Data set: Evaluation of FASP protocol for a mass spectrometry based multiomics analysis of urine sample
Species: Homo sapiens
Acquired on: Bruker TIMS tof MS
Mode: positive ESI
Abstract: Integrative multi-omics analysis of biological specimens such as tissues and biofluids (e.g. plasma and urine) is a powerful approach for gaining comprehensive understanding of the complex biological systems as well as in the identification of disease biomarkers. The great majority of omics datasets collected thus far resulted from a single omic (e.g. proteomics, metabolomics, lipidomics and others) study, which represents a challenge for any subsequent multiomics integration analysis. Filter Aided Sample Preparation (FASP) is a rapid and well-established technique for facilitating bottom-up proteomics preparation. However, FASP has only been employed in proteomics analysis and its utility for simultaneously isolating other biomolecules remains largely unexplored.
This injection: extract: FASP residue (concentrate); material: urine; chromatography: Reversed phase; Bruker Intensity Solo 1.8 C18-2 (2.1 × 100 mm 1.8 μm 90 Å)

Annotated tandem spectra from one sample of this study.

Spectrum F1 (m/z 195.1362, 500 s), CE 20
**tall** 41.0379 [C3H5+]; 43.0181 [C2H3O+]; 43.0536 [C3H7+]; 45.0330 [C2H5O+]; 53.0383 [C4H5+]; 55.0544 [C4H7+]; 67.0539 [C5H7+]; 79.0537 [C6H7+]; 81.0679; 93.0688 [C7H9+]
Ion formula C12H19O2+; adduct and structure open. Confidence 1.00.
Possible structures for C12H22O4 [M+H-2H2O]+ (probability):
- Dodecanedioic acid, O=C(O)CCCCCCCCCCC(=O)O (24%)
- other (76%)

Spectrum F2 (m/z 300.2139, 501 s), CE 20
**tall** 60.0802 [C3H10N+]; 69.0694 [C5H9+]; 85.0276 [C4H5O2+]; 300.2142 [precursor]
**medium** 139.1105 [C9H15O+]; 241.1413 [C13H21O4+ (C3H9N lost)]
**short** 43.0177 [C2H3O+]; 111.1156 [C8H15+]; 144.1008; 171.0631
Level 3: CAR 9:1 | C16H29NO4 | [M+H]+.

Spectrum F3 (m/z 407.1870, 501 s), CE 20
**tall** 43.0541 [C3H7+]; 149.1306 [C11H17+]; 195.1360 [C12H19O2+]
**medium** 41.0381 [C3H5+]; 55.0538 [C4H7+]; 67.0537 [C5H7+]; 69.0694 [C5H9+]; 71.0859 [C5H11+]; 141.0173 [C6H5O4+]; 177.1243
Ion C18H31O10+, likely [M+H]+ of C18H30O10; structure open. Confidence 0.92.

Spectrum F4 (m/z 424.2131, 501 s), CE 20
**tall** 149.1312 [C11H17+]; 195.1366 [C12H19O2+]; 213.1464 [C12H21O3+]; 231.1570 [C12H23O4+]
**medium** 41.0380 [C3H5+]; 43.0539 [C3H7+]; 67.0539 [C5H7+]; 167.1410 [C11H19O+]; 177.1268 [C12H17O+]; 214.1495
Ion C18H34NO10+, likely [M+NH4]+ of C18H30O10; structure open. Confidence 0.94.

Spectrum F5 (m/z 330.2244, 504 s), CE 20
**tall** 60.0803 [C3H10N+]; 330.2249 [precursor]
**medium** 55.0540 [C4H7+]; 57.0328 [C3H5O+]; 57.0696 [C4H9+]; 67.0540 [C5H7+]; 81.0683 [C6H9+]; 85.0270 [C4H5O2+]; 123.1162 [C9H15+]; 141.1261 [C9H17O+]
[M+H]+ of CAR 10:1;O, C17H31NO5 (rule-based lipid annotation).

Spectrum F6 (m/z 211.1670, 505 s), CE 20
**tall** 43.0170 [C2H3O+]; 43.0534 [C3H7+]; 53.0382 [C4H5+]; 55.0536 [C4H7+]; 57.0687 [C4H9+]; 69.0321 [C4H5O+]; 81.0698 [C6H9+]; 110.9897; 135.0473; 142.0778
Ion formula C13H23O2+; adduct and structure open. Confidence 0.94.
Possible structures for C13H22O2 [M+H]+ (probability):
- 1,5-Dimethyl-1-vinylhex-4-enyl propionate, C=CC(C)(CCC=C(C)C)OC(=O)CC (18%)
- Neryl propionate, CCC(=O)OCC=C(C)CCC=C(C)C (5%)
- other (77%)

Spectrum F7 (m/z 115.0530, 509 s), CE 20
**tall** 63.0228 [C5H3+ (C4H4 lost)]; 65.0382 [C5H5+ (C4H2 lost)]; 115.0529 [precursor]
**medium** 41.0381; 50.0146 [C4H2+•]; 51.0224 [C4H3+ (C5H4 lost)]; 53.0018; 61.0071; 62.0143; 89.0368
Ion formula C9H7+; adduct and structure open. Confidence 0.97.

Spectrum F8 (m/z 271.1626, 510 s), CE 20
**tall** 55.0538 [C4H7+]; 130.0487 [C5H8NO3+]
**medium** 43.0175; 69.0694 [C5H9+]; 84.0442 [C4H6NO+]; 97.1001 [C7H13+]; 101.0697 [C4H9N2O+]; 125.0945 [C8H13O+]; 129.0645 [C5H9N2O2+]; 147.0755 [C5H11N2O3+]
[M+H]+ of FA 8:1 amide of glutamine, C13H22N2O4; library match, given at the level the spectrum supports.

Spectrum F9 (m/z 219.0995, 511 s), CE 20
**tall** 115.0540 [C9H7+]; 128.0607 [C10H8+•]; 141.0705; 157.0635 [C11H9O+ (C2H6O2 lost)]; 158.0716 [C11H10O+•]; 169.0635 [C12H9O+ (CH6O2 lost)]; 174.0662 [C11H10O2+•]; 186.0642; 189.0899 [C12H13O2+ (CH2O lost)]; 201.0891 [C13H13O2+ (H2O lost)]
Ion formula C13H15O3+; adduct and structure open. Confidence 0.99.

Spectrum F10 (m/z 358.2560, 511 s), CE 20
**tall** 55.0537 [C4H7+]; 60.0802 [C3H10N+]; 85.0271 [C4H5O2+]; 358.2559 [precursor]
**medium** 41.0388 [C3H5+]; 43.0541 [C3H7+]; 57.0332 [C3H5O+]; 61.0394; 67.0540 [C5H7+]; 81.0681
Fragments are those of a acylcarnitine. Mass fits CAR 12:1;O, C19H35NO5, as [M+H]+.

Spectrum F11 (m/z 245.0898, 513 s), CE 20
**tall** 115.0529 [C9H7+]; 170.0585 [C11H8NO+ (C2H5NO2 lost)]
**medium** 116.0561; 130.0645 [C9H8N+]; 142.0636 [C10H8N+]; 171.0620
**short** 140.0487; 141.0562
Ion C13H13N2O3+, likely [M+H]+ of C13H12N2O3; structure open. Confidence 0.99.
Possible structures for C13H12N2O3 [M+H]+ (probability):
- Indolyl-3-acryloylglycine, O=C(O)CNC(=O)C=Cc1c[nH]c2ccccc12 (30%)
- 2-[3-(1H-indol-2-yl)prop-2-enoylamino]acetic acid, O=C(O)CNC(=O)C=Cc1cc2ccccc2[nH]1 (18%)
- other (52%)

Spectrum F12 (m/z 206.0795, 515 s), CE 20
**tall** 51.0226 [C4H3+]; 53.0381 [C4H5+]; 103.0528 [C8H7+]; 131.0478 [C9H7O+ (C2H5NO2 lost)]
**medium** 50.0138; 55.0167 [C3H3O+]; 55.0539 [C4H7+]; 77.0381 [C6H5+]; 132.0510; 145.0474
Ion formula C11H12NO3+; adduct and structure open. Confidence 0.99.
